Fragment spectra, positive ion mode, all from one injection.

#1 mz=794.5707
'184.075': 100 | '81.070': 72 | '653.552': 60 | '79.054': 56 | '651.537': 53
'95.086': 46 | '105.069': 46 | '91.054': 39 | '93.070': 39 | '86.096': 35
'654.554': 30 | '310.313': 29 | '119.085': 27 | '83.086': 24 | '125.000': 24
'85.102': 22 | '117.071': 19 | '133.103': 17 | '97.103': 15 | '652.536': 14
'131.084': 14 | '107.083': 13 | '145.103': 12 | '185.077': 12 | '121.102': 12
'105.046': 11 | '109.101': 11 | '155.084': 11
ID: Composition C45H81NO8P+; not identified further. Likely class: Glycerophospholipids. Estimated probability 0.99. It comes off at 7.6 min.
Fragment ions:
  653.552 C43H73O4+
  310.313 C20H40NO+
  155.084 C5H16O3P+
  121.102 C9H13+
  119.085 C9H11+
  109.101 C8H13+
  105.069 C8H9+
  95.086 C7H11+
  93.070 C7H9+
  91.054 C7H7+
  86.096 C5H12N+
  85.102 C6H13+
  83.086 C6H11+
  81.070 C6H9+
  79.054 C6H7+

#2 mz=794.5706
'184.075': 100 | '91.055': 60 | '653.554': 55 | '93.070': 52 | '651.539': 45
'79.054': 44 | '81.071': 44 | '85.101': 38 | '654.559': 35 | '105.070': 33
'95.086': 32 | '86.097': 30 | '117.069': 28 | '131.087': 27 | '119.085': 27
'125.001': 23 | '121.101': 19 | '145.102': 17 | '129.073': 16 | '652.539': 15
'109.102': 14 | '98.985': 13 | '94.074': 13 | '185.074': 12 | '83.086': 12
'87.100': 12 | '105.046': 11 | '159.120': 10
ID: Composition C45H81NO8P+; not identified further. Estimated probability 0.99. It comes off at 7.7 min.
Fragment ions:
  654.559 C39H77NO4P+
  653.554 C43H73O4+
  651.539 C43H71O4+
  145.102 C11H13+
  121.101 C9H13+
  119.085 C9H11+
  117.069 C9H9+
  109.102 C8H13+
  105.070 C8H9+
  98.985 H4O4P+
  95.086 C7H11+
  93.070 C7H9+
  91.055 C7H7+
  86.097 C5H12N+
  85.101 C6H13+
  83.086 C6H11+
  81.071 C6H9+
  79.054 C6H7+

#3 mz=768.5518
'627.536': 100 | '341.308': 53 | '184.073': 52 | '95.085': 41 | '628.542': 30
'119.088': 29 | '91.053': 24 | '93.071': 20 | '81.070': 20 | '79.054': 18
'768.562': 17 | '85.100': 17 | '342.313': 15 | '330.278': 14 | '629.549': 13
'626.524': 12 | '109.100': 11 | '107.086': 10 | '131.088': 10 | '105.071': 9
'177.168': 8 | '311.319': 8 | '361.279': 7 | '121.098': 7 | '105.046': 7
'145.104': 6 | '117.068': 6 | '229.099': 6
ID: Composition C43H79NO8P+; not identified further. Likely class: Glycerophospholipids. Estimated probability 0.98. It comes off at 7.7 min.
Fragment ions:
  768.562 C43H79NO8P+ (precursor)
  629.549 C41H73O4+
  628.542 C37H75NO4P+
  627.536 C41H71O4+
  626.524 C37H73NO4P+
  341.308 C24H39N+•
  330.278 C22H36NO+
  229.099 C11H18O3P+
  107.086 C8H11+
  105.071 C8H9+
  95.085 C7H11+
  93.071 C7H9+
  85.100 C6H13+
  81.070 C6H9+
  79.054 C6H7+

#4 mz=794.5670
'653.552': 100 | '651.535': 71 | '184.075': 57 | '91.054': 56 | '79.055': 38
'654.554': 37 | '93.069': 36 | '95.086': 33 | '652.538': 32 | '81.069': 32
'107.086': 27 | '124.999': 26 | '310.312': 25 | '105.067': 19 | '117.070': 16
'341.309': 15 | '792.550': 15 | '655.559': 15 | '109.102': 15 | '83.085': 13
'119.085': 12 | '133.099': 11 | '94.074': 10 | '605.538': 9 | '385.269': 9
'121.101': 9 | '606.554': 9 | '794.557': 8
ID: Composition C45H81NO8P+; not identified further. Estimated probability 0.98. It comes off at 7.7 min.
Fragment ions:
  653.552 C43H73O4+
  385.269 C18H42O6P+
  341.309 C24H39N+•
  310.312 C20H40NO+
  121.101 C9H13+
  119.085 C9H11+
  117.070 C9H9+
  109.102 C8H13+
  107.086 C8H11+
  95.086 C7H11+
  93.069 C7H9+
  91.054 C7H7+
  83.085 C6H11+
  81.069 C6H9+
  79.055 C6H7+

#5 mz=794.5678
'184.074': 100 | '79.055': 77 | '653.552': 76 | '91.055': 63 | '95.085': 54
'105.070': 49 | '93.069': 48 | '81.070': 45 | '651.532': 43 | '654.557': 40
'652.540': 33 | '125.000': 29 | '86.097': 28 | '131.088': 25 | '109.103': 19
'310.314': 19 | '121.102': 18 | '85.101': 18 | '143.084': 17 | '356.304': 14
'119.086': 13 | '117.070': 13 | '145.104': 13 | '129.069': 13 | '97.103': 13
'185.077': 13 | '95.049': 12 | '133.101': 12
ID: Composition C45H81NO8P+; not identified further. Likely class: Glycerophospholipids. Estimated probability 1.00. It comes off at 7.7 min.
Fragment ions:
  654.557 C39H77NO4P+
  653.552 C43H73O4+
  133.101 C10H13+
  129.069 C10H9+
  121.102 C9H13+
  119.086 C9H11+
  117.070 C9H9+
  105.070 C8H9+
  95.085 C7H11+
  95.049 C6H7O+
  93.069 C7H9+
  91.055 C7H7+
  86.097 C5H12N+
  85.101 C6H13+
  81.070 C6H9+
  79.055 C6H7+

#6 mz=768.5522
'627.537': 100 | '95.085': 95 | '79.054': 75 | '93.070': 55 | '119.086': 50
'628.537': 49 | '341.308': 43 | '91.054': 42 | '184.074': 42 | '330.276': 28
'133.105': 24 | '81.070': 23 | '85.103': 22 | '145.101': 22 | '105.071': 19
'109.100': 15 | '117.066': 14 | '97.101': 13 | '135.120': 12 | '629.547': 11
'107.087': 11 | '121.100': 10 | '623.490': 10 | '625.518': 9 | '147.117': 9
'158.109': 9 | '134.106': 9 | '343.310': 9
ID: Composition C43H79NO8P+; not identified further. Estimated probability 0.99. It comes off at 7.8 min.
Fragment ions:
  627.537 C41H71O4+
  341.308 C24H39N+•
  147.117 C11H15+
  145.101 C11H13+
  121.100 C9H13+
  119.086 C9H11+
  107.087 C8H11+
  105.071 C8H9+
  97.101 C7H13+
  95.085 C7H11+
  93.070 C7H9+
  91.054 C7H7+
  81.070 C6H9+
  79.054 C6H7+

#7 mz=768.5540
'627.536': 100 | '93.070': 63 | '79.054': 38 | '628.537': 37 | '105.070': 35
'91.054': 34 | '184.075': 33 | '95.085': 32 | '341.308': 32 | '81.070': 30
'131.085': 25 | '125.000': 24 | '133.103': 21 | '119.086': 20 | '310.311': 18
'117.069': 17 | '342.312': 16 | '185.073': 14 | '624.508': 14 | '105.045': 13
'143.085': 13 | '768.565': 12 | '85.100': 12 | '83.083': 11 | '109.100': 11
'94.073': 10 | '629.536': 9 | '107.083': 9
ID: Composition C43H79NO8P+; not identified further. Likely class: Glycerophospholipids. Estimated probability 0.99. It comes off at 7.8 min.
Fragment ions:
  627.536 C41H71O4+
  341.308 C24H39N+•
  310.311 C20H40NO+
  143.085 C11H11+
  131.085 C10H11+
  119.086 C9H11+
  117.069 C9H9+
  109.100 C8H13+
  105.070 C8H9+
  95.085 C7H11+
  93.070 C7H9+
  91.054 C7H7+
  81.070 C6H9+
  79.054 C6H7+

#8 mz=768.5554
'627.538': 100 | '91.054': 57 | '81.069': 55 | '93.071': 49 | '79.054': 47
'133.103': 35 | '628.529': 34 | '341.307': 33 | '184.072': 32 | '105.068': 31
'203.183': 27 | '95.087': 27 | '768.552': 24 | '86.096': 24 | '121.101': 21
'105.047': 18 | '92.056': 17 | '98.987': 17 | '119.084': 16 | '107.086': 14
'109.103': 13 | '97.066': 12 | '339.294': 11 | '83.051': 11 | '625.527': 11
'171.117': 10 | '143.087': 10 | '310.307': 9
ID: Composition C43H79NO8P+; not identified further. Likely class: Glycerophospholipids. Estimated probability 0.99. It comes off at 7.9 min.
Fragment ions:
  768.552 C43H79NO8P+ (precursor)
  628.529 C40H70NO4+
  627.538 C41H71O4+
  339.294 C24H37N+•
  171.117 C13H15+
  121.101 C9H13+
  107.086 C8H11+
  97.066 C6H9O+
  93.071 C7H9+
  91.054 C7H7+
  86.096 C5H12N+
  79.054 C6H7+

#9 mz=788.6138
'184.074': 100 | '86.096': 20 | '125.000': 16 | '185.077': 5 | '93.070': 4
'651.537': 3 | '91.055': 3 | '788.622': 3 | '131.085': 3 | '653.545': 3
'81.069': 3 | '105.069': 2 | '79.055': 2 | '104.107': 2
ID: Lipid: PC 36:1 (C44H86NO8P, [M+H]+). Sum composition; the individual chains are not resolved. It comes off at 8.5 min.
Fragment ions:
  788.622 C44H87NO8P+ (precursor)
  86.096 C5H12N+

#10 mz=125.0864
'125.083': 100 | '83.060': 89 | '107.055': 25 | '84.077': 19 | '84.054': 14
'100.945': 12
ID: Unknown. It comes off at 8.5 min.

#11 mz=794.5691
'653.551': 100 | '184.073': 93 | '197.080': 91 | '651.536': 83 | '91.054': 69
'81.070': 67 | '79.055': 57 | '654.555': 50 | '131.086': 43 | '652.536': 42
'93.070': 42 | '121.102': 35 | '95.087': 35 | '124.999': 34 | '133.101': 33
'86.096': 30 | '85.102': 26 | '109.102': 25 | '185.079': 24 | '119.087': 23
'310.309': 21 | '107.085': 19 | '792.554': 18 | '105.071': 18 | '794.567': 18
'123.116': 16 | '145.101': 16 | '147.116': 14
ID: Composition C45H81NO8P+; not identified further. Likely class: Glycerophospholipids. Estimated probability 0.99. It comes off at 8.5 min.
Fragment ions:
  794.567 C45H81NO8P+ (precursor)
  653.551 C43H73O4+
  310.309 C20H40NO+
  197.080 C10H13O4+
  147.116 C11H15+
  145.101 C11H13+
  133.101 C10H13+
  131.086 C10H11+
  123.116 C9H15+
  121.102 C9H13+
  109.102 C8H13+
  107.085 C8H11+
  93.070 C7H9+
  91.054 C7H7+
  86.096 C5H12N+
  85.102 C6H13+
  81.070 C6H9+
  79.055 C6H7+

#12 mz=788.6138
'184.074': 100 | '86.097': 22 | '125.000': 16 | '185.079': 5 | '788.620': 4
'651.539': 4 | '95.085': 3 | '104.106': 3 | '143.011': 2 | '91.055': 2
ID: phosphatidylcholine; PC 36:1; C44H86NO8P; [M+H]+. It comes off at 8.5 min.
Fragment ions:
  788.620 C44H87NO8P+ (precursor)
  86.097 C5H12N+

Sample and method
Source: Mus musculus
Instrument: maXis
Preparation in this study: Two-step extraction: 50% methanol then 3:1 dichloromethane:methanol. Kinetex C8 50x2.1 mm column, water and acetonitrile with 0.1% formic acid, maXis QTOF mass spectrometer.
Health: uninfected control
Material: heart tissue
Dataset: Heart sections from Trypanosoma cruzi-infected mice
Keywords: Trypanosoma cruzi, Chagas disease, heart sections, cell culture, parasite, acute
